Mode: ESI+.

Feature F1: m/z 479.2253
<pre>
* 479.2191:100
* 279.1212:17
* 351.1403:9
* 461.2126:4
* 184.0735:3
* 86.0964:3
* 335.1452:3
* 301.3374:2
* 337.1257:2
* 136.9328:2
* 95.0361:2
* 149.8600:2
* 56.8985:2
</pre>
No confident match or formula. It comes off at 255 s.

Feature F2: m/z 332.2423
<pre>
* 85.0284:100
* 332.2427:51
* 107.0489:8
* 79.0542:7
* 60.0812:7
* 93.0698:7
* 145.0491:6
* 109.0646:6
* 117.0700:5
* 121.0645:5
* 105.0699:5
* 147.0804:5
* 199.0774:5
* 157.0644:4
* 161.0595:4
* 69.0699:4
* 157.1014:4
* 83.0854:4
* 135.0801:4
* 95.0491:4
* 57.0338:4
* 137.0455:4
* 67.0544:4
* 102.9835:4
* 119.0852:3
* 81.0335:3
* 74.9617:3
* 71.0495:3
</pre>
Lipid: CAR 10:0;O (C17H33NO5, [M+H]+). It comes off at 238 s.
Assigned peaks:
  332.2427: C17H34NO5+ precursor
  161.0595: C10H9O2+
  157.1014: C12H13+
  157.0644: C11H9O+
  147.0804: C10H11O+
  145.0491: C6H9O4+
  121.0645: C8H9O+
  117.0700: C9H9+
  109.0646: C7H9O+
  107.0489: C7H7O+
  105.0699: C8H9+
  93.0698: C7H9+
  85.0284: C4H5O2+
  79.0542: C6H7+
  69.0699: C5H9+
  60.0812: C3H10N+

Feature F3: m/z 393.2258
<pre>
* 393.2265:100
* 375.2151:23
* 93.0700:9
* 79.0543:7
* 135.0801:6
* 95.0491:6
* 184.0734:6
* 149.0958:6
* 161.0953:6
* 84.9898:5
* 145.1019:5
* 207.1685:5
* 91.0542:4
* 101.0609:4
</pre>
Best ion formula, uncertain: C22H33O6+. It comes off at 234 s.
Assigned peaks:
  393.2265: C22H33O6+ precursor
  375.2151: C22H31O5+
  184.0734: C9H12O4+•
  161.0953: C11H13O+
  149.0958: C10H13O+
  145.1019: C11H13+
  135.0801: C9H11O+
  95.0491: C6H7O+
  93.0700: C7H9+
  91.0542: C7H7+
  79.0543: C6H7+

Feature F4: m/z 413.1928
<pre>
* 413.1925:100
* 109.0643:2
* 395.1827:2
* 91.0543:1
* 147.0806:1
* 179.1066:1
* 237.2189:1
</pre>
The ion is C22H30NaO6+. It comes off at 237 s.
Assigned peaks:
  413.1925: C22H30NaO6+ precursor
  395.1827: C22H28NaO5+
  179.1066: C11H15O2+
  147.0806: C10H11O+
  109.0643: C7H9O+
  91.0543: C7H7+

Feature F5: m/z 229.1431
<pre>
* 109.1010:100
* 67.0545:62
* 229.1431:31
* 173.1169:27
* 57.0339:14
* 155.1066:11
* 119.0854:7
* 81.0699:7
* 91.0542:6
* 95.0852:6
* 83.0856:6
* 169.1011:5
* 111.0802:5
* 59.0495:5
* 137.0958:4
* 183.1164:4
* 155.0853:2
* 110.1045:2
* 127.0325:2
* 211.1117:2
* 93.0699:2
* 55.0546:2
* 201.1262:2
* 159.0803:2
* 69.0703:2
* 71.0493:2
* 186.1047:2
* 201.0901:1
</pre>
Ion C12H21O4+, likely [M+H]+ of C12H20O4; structure open. It comes off at 248 s.
Assigned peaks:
  229.1431: C12H21O4+ precursor
  173.1169: C9H17O3+
  155.1066: C9H15O2+
  137.0958: C9H13O+
  119.0854: C9H11+
  111.0802: C7H11O+
  109.1010: C8H13+
  95.0852: C7H11+
  91.0542: C7H7+
  83.0856: C6H11+
  81.0699: C6H9+
  67.0545: C5H7+
  59.0495: C3H7O+
  57.0339: C3H5O+

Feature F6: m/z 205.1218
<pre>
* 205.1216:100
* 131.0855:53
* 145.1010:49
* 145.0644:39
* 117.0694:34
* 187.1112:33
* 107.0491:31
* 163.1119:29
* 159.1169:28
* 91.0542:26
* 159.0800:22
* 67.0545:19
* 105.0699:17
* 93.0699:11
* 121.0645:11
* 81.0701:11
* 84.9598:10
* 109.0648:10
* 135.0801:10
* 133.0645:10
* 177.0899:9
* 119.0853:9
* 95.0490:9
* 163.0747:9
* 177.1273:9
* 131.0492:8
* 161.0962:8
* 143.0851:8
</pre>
The ion is C13H17O2+. It comes off at 244 s.
Assigned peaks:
  205.1216: C13H17O2+ precursor
  187.1112: C13H15O+
  177.1273: C12H17O+
  177.0899: C11H13O2+
  163.1119: C11H15O+
  163.0747: C10H11O2+
  161.0962: C11H13O+
  159.1169: C12H15+
  159.0800: C11H11O+
  145.1010: C11H13+
  145.0644: C10H9O+
  143.0851: C11H11+
  135.0801: C9H11O+
  133.0645: C9H9O+
  131.0855: C10H11+
  131.0492: C9H7O+
  121.0645: C8H9O+
  119.0853: C9H11+
  117.0694: C9H9+
  109.0648: C7H9O+
  107.0491: C7H7O+
  105.0699: C8H9+
  95.0490: C6H7O+
  93.0699: C7H9+
  91.0542: C7H7+
  81.0701: C6H9+
  67.0545: C5H7+

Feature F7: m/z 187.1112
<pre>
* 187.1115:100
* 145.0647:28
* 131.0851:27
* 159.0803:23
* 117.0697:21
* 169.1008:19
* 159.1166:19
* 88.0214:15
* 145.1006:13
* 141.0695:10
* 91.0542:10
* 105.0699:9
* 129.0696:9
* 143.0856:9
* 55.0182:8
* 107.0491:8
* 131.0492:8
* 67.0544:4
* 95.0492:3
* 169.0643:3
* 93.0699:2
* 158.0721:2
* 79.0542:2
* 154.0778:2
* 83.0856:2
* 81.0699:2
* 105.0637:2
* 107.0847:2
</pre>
The ion is C13H15O+. It comes off at 236 s.
Assigned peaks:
  187.1115: C13H15O+ precursor
  169.1008: C13H13+
  159.1166: C12H15+
  159.0803: C11H11O+
  145.1006: C11H13+
  145.0647: C10H9O+
  143.0856: C11H11+
  141.0695: C11H9+
  131.0851: C10H11+
  131.0492: C9H7O+
  129.0696: C10H9+
  117.0697: C9H9+
  107.0847: C8H11+
  107.0491: C7H7O+
  105.0699: C8H9+
  95.0492: C6H7O+
  93.0699: C7H9+
  91.0542: C7H7+
  83.0856: C6H11+
  81.0699: C6H9+
  79.0542: C6H7+
  67.0544: C5H7+
  55.0182: C3H3O+

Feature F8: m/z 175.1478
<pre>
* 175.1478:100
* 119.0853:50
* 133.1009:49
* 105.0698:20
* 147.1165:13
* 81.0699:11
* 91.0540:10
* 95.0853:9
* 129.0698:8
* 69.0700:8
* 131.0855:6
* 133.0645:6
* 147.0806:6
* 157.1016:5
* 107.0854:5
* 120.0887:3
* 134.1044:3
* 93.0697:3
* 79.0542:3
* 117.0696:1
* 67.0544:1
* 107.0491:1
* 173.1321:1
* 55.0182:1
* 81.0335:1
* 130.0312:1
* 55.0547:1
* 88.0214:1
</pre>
The ion is C13H19+. It comes off at 246 s.
Assigned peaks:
  175.1478: C13H19+ precursor
  147.1165: C11H15+
  133.1009: C10H13+
  131.0855: C10H11+
  119.0853: C9H11+
  107.0854: C8H11+
  105.0698: C8H9+
  95.0853: C7H11+
  93.0697: C7H9+
  91.0540: C7H7+
  81.0699: C6H9+
  79.0542: C6H7+
  69.0700: C5H9+
Candidates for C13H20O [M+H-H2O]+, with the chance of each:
  2,5,5-trimethyl-1,3,6,7-tetrahydronaphthalen-2-ol, CC1(O)CC=C2C(=CCCC2(C)C)C1 (0.12)
  CC1=CC2=CC(O)CC(C)(C)C2CC1 (in silico) (0.03)
  not listed (0.85)

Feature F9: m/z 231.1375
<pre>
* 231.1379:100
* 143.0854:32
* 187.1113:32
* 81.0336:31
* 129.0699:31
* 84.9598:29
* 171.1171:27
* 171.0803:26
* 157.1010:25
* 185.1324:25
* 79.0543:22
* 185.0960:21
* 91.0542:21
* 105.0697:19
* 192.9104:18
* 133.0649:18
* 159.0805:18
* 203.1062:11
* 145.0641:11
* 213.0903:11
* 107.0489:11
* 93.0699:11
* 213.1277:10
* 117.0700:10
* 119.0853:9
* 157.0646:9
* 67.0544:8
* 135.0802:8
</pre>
The ion is C15H19O2+. It comes off at 239 s.
Assigned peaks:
  231.1379: C15H19O2+ precursor
  213.1277: C15H17O+
  203.1062: C13H15O2+
  187.1113: C13H15O+
  185.1324: C14H17+
  185.0960: C13H13O+
  171.1171: C13H15+
  171.0803: C12H11O+
  159.0805: C11H11O+
  157.1010: C12H13+
  157.0646: C11H9O+
  145.0641: C10H9O+
  143.0854: C11H11+
  135.0802: C9H11O+
  133.0649: C9H9O+
  129.0699: C10H9+
  119.0853: C9H11+
  117.0700: C9H9+
  107.0489: C7H7O+
  105.0697: C8H9+
  93.0699: C7H9+
  91.0542: C7H7+
  81.0336: C5H5O+
  79.0543: C6H7+
  67.0544: C5H7+

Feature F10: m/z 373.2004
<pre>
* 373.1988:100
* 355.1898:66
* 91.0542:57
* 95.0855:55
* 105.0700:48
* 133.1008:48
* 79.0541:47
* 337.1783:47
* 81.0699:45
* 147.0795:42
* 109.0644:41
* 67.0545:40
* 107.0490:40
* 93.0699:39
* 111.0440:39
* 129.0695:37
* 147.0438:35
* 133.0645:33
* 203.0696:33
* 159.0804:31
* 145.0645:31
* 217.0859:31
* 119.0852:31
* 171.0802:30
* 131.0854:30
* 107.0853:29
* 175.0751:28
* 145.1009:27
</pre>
The ion is C22H29O5+. It comes off at 262 s.
Assigned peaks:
  373.1988: C22H29O5+ precursor
  355.1898: C22H27O4+
  337.1783: C22H25O3+
  217.0859: C13H13O3+
  203.0696: C12H11O3+
  175.0751: C11H11O2+
  171.0802: C12H11O+
  159.0804: C11H11O+
  147.0795: C10H11O+
  147.0438: C9H7O2+
  145.1009: C11H13+
  145.0645: C10H9O+
  133.1008: C10H13+
  133.0645: C9H9O+
  131.0854: C10H11+
  129.0695: C10H9+
  119.0852: C9H11+
  111.0440: C6H7O2+
  109.0644: C7H9O+
  107.0853: C8H11+
  107.0490: C7H7O+
  105.0700: C8H9+
  95.0855: C7H11+
  93.0699: C7H9+
  91.0542: C7H7+
  81.0699: C6H9+
  79.0541: C6H7+
  67.0545: C5H7+

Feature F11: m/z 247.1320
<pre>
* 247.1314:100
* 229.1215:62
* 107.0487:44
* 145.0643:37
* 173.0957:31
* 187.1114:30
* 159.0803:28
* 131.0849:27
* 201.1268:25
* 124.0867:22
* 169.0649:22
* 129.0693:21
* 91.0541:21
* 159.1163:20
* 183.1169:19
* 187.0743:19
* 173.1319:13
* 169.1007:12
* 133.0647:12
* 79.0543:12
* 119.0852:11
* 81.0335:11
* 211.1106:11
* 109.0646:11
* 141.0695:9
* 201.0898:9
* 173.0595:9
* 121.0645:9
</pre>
The ion is C15H19O3+. It comes off at 243 s.
Assigned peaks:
  247.1314: C15H19O3+ precursor
  229.1215: C15H17O2+
  211.1106: C15H15O+
  201.1268: C14H17O+
  201.0898: C13H13O2+
  187.1114: C13H15O+
  187.0743: C12H11O2+
  183.1169: C14H15+
  173.1319: C13H17+
  173.0957: C12H13O+
  173.0595: C11H9O2+
  169.1007: C13H13+
  169.0649: C12H9O+
  159.1163: C12H15+
  159.0803: C11H11O+
  145.0643: C10H9O+
  141.0695: C11H9+
  133.0647: C9H9O+
  131.0849: C10H11+
  129.0693: C10H9+
  121.0645: C8H9O+
  119.0852: C9H11+
  109.0646: C7H9O+
  107.0487: C7H7O+
  91.0541: C7H7+
  81.0335: C5H5O+
  79.0543: C6H7+

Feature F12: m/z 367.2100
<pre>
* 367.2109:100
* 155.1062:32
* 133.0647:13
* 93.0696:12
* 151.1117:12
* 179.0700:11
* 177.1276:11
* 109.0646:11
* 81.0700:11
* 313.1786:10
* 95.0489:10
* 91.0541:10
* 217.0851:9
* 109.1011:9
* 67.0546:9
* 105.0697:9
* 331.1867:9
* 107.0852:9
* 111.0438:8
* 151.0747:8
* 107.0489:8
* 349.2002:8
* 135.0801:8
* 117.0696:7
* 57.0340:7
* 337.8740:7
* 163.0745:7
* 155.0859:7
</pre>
Best ion formula, uncertain: C20H31O6+. It comes off at 246 s.
Assigned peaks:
  367.2109: C20H31O6+ precursor
  349.2002: C20H29O5+
  313.1786: C20H25O3+
  179.0700: C10H11O3+
  177.1276: C12H17O+
  163.0745: C10H11O2+
  155.1062: C9H15O2+
  155.0859: C12H11+
  151.1117: C10H15O+
  151.0747: C9H11O2+
  135.0801: C9H11O+
  133.0647: C9H9O+
  117.0696: C9H9+
  111.0438: C6H7O2+
  109.1011: C8H13+
  109.0646: C7H9O+
  107.0852: C8H11+
  107.0489: C7H7O+
  105.0697: C8H9+
  95.0489: C6H7O+
  93.0696: C7H9+
  91.0541: C7H7+
  81.0700: C6H9+
  67.0546: C5H7+
  57.0340: C3H5O+

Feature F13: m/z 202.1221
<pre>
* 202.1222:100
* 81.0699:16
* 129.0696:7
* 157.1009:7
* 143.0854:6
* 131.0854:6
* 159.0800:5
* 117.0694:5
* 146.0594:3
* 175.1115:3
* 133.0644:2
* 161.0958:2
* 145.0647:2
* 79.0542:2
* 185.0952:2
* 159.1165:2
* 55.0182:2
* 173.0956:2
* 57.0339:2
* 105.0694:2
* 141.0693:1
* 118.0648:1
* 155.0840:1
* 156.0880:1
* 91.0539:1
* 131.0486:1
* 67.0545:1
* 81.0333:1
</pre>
The ion is C13H16NO+. It comes off at 244 s.
Assigned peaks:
  202.1222: C13H16NO+ precursor
  185.0952: C13H13O+
  175.1115: C12H15O+
  173.0956: C12H13O+
  161.0958: C11H13O+
  159.1165: C12H15+
  159.0800: C11H11O+
  157.1009: C12H13+
  146.0594: C9H8NO+
  145.0647: C10H9O+
  143.0854: C11H11+
  141.0693: C11H9+
  133.0644: C9H9O+
  131.0854: C10H11+
  131.0486: C9H7O+
  129.0696: C10H9+
  118.0648: C8H8N+
  117.0694: C9H9+
  105.0694: C8H9+
  91.0539: C7H7+
  81.0699: C6H9+
  81.0333: C5H5O+
  79.0542: C6H7+
  67.0545: C5H7+
  57.0339: C3H5O+
  55.0182: C3H3O+

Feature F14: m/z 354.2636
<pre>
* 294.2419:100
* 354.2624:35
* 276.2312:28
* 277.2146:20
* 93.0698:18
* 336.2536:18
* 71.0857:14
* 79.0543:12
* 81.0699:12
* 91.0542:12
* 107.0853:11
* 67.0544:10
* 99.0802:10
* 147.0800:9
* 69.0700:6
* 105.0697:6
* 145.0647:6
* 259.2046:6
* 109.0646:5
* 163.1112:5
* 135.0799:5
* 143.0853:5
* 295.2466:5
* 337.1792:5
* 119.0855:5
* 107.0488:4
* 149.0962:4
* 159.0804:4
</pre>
The ion is C20H36NO4+. It comes off at 250 s.
Assigned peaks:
  354.2624: C20H36NO4+ precursor
  336.2536: C20H34NO3+
  294.2419: C18H32NO2+
  276.2312: C18H30NO+
  259.2046: C18H27O+
  163.1112: C11H15O+
  159.0804: C11H11O+
  149.0962: C10H13O+
  147.0800: C10H11O+
  145.0647: C10H9O+
  143.0853: C11H11+
  135.0799: C9H11O+
  119.0855: C9H11+
  109.0646: C7H9O+
  107.0853: C8H11+
  107.0488: C7H7O+
  105.0697: C8H9+
  99.0802: C6H11O+
  93.0698: C7H9+
  91.0542: C7H7+
  81.0699: C6H9+
  79.0543: C6H7+
  71.0857: C5H11+
  69.0700: C5H9+
  67.0544: C5H7+

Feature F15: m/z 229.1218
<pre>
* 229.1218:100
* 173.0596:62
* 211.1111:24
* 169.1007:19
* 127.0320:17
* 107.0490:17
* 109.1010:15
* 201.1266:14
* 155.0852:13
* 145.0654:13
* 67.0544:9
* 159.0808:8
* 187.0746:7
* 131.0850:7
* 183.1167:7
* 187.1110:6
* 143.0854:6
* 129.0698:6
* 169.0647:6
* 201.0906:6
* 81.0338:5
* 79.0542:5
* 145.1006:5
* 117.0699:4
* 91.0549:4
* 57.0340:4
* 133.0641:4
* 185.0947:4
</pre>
The ion is C15H17O2+. Co-elutes with F11, which gives this ion as a fragment: possibly formed in the source. It comes off at 245 s.
Assigned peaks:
  229.1218: C15H17O2+ precursor
  211.1111: C15H15O+
  201.1266: C14H17O+
  201.0906: C13H13O2+
  187.1110: C13H15O+
  187.0746: C12H11O2+
  183.1167: C14H15+
  173.0596: C11H9O2+
  169.1007: C13H13+
  169.0647: C12H9O+
  159.0808: C11H11O+
  155.0852: C12H11+
  145.1006: C11H13+
  145.0654: C10H9O+
  143.0854: C11H11+
  133.0641: C9H9O+
  131.0850: C10H11+
  129.0698: C10H9+
  117.0699: C9H9+
  109.1010: C8H13+
  107.0490: C7H7O+
  91.0549: C7H7+
  81.0338: C5H5O+
  79.0542: C6H7+
  67.0544: C5H7+
  57.0340: C3H5O+

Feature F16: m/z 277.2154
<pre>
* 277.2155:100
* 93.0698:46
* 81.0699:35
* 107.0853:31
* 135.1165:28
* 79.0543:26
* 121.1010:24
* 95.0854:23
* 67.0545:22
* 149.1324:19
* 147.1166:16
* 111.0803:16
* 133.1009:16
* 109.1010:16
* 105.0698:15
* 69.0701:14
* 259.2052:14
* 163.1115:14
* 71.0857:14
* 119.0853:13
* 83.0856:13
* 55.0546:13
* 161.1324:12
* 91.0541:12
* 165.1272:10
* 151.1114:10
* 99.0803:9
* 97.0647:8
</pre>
The ion is C18H29O2+. It comes off at 262 s.
Assigned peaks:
  277.2155: C18H29O2+ precursor
  259.2052: C18H27O+
  165.1272: C11H17O+
  163.1115: C11H15O+
  161.1324: C12H17+
  151.1114: C10H15O+
  149.1324: C11H17+
  147.1166: C11H15+
  135.1165: C10H15+
  133.1009: C10H13+
  121.1010: C9H13+
  119.0853: C9H11+
  111.0803: C7H11O+
  109.1010: C8H13+
  107.0853: C8H11+
  105.0698: C8H9+
  99.0803: C6H11O+
  97.0647: C6H9O+
  95.0854: C7H11+
  93.0698: C7H9+
  91.0541: C7H7+
  83.0856: C6H11+
  81.0699: C6H9+
  79.0543: C6H7+
  71.0857: C5H11+
  69.0701: C5H9+
  67.0545: C5H7+
  55.0546: C4H7+

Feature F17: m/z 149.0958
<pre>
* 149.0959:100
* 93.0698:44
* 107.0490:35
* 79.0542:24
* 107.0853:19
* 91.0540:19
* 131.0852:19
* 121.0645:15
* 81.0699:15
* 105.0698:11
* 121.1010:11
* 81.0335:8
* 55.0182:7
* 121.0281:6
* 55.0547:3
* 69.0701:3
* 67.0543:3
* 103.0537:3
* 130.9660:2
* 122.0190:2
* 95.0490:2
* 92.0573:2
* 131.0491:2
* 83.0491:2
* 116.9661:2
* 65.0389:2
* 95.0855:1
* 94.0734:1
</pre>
The ion is C10H13O+. It comes off at 239 s.
Assigned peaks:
  149.0959: C10H13O+ precursor
  131.0852: C10H11+
  121.1010: C9H13+
  121.0645: C8H9O+
  107.0853: C8H11+
  107.0490: C7H7O+
  105.0698: C8H9+
  103.0537: C8H7+
  95.0490: C6H7O+
  93.0698: C7H9+
  91.0540: C7H7+
  83.0491: C5H7O+
  81.0699: C6H9+
  81.0335: C5H5O+
  79.0542: C6H7+
  69.0701: C5H9+
  67.0543: C5H7+
  55.0547: C4H7+
  55.0182: C3H3O+

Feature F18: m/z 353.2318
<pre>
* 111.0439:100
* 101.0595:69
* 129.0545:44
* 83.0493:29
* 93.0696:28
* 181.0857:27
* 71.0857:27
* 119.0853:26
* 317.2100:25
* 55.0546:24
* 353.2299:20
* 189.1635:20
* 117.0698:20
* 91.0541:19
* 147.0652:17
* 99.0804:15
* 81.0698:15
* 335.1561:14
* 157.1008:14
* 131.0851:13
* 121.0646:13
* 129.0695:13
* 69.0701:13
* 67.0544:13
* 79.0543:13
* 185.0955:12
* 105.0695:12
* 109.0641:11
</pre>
The ion is C20H33O5+. It comes off at 234 s.
Assigned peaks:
  353.2299: C20H33O5+ precursor
  317.2100: C20H29O3+
  189.1635: C14H21+
  185.0955: C13H13O+
  181.0857: C10H13O3+
  157.1008: C12H13+
  147.0652: C6H11O4+
  131.0851: C10H11+
  129.0695: C10H9+
  129.0545: C6H9O3+
  121.0646: C8H9O+
  119.0853: C9H11+
  117.0698: C9H9+
  111.0439: C6H7O2+
  109.0641: C7H9O+
  105.0695: C8H9+
  101.0595: C5H9O2+
  99.0804: C6H11O+
  93.0696: C7H9+
  91.0541: C7H7+
  83.0493: C5H7O+
  81.0698: C6H9+
  79.0543: C6H7+
  71.0857: C5H11+
  69.0701: C5H9+
  67.0544: C5H7+
  55.0546: C4H7+

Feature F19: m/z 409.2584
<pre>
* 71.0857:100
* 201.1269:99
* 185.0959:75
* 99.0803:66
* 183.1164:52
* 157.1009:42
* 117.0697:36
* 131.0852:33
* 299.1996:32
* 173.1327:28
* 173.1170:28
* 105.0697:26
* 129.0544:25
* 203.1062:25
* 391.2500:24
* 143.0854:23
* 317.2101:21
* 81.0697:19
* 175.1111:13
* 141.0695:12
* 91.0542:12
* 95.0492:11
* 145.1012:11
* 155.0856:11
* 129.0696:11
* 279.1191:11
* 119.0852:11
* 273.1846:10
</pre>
The ion is C23H37O6+. It comes off at 250 s.
Assigned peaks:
  317.2101: C20H29O3+
  299.1996: C20H27O2+
  273.1846: C18H25O2+
  203.1062: C13H15O2+
  201.1269: C14H17O+
  185.0959: C13H13O+
  183.1164: C14H15+
  175.1111: C12H15O+
  173.1327: C13H17+
  173.1170: C9H17O3+
  157.1009: C12H13+
  155.0856: C12H11+
  145.1012: C11H13+
  143.0854: C11H11+
  141.0695: C11H9+
  131.0852: C10H11+
  129.0696: C10H9+
  129.0544: C6H9O3+
  119.0852: C9H11+
  117.0697: C9H9+
  105.0697: C8H9+
  99.0803: C6H11O+
  95.0492: C6H7O+
  91.0542: C7H7+
  81.0697: C6H9+
  71.0857: C5H11+

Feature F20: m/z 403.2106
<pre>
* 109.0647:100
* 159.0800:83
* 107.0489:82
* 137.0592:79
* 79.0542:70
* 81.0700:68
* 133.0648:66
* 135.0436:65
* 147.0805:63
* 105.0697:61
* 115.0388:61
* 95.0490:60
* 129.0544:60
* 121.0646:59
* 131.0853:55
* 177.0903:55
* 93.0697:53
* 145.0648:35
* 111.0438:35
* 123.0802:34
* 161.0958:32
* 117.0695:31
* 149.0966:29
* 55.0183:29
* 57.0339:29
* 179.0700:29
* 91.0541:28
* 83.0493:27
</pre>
The ion is C23H31O6+. It comes off at 240 s.
Assigned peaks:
  179.0700: C10H11O3+
  177.0903: C11H13O2+
  161.0958: C11H13O+
  159.0800: C11H11O+
  149.0966: C10H13O+
  147.0805: C10H11O+
  145.0648: C10H9O+
  137.0592: C8H9O2+
  135.0436: C8H7O2+
  133.0648: C9H9O+
  131.0853: C10H11+
  129.0544: C6H9O3+
  123.0802: C8H11O+
  121.0646: C8H9O+
  117.0695: C9H9+
  115.0388: C5H7O3+
  111.0438: C6H7O2+
  109.0647: C7H9O+
  107.0489: C7H7O+
  105.0697: C8H9+
  95.0490: C6H7O+
  93.0697: C7H9+
  91.0541: C7H7+
  83.0493: C5H7O+
  81.0700: C6H9+
  79.0542: C6H7+
  57.0339: C3H5O+
  55.0183: C3H3O+

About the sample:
Organism or sample type: Mus musculus
Acquired on: Q Exactive
Preparation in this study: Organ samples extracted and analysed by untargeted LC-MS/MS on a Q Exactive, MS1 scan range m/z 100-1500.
Sex: female
Material: heart
Dataset: ABX 3D Mouse Plates 22-28
